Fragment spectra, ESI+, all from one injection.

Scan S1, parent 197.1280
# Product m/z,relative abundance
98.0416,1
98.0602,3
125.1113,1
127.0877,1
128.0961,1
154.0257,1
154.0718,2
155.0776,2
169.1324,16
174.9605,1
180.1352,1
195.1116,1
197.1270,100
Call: Composition C10H17N2O2+; not identified further. Estimated probability 0.90. RT = 117 s

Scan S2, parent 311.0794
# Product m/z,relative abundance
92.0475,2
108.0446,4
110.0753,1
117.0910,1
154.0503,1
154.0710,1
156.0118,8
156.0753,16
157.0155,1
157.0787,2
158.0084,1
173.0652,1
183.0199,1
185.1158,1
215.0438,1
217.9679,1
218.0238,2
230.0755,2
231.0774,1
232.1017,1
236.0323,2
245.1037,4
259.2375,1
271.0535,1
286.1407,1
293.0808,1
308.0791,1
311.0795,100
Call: Tentative: Sulfadimethoxine (C12H14N4O4S, [M+H]+), COc1cc(NS(=O)(=O)c2ccc(N)cc2)nc(OC)n1, or a close isomer. Ambiguous: Sulfadoxine (COc1ncnc(NS(=O)(=O)c2ccc(N)cc2)c1OC) fits too. Belongs to Benzenoids > Benzene and substituted derivatives. RT = 205 s

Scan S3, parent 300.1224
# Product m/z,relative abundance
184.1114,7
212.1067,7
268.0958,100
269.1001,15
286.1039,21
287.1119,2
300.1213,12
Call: Ion C17H18NO4+, likely [M+H]+ of C17H17NO4; structure open. Likely class: Coumarins and derivatives. Estimated probability 1.00. RT = 279 s.
Possible structures for C17H17NO4 [M+H]+ (probability): 0.20 COC(=O)c1cc2cc3c4c(c2oc1=O)CCCN4CCC3 (in silico); 0.80 other

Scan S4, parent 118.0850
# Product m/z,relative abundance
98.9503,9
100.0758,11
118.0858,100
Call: Composition C5H12NO2+; not identified further. Estimated probability 0.91. RT = 374 s

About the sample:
Mass spectrometer: maXis
Sample metadata: run type: pooled QC
Study: Staphylococcus healthy skin isolates
Repository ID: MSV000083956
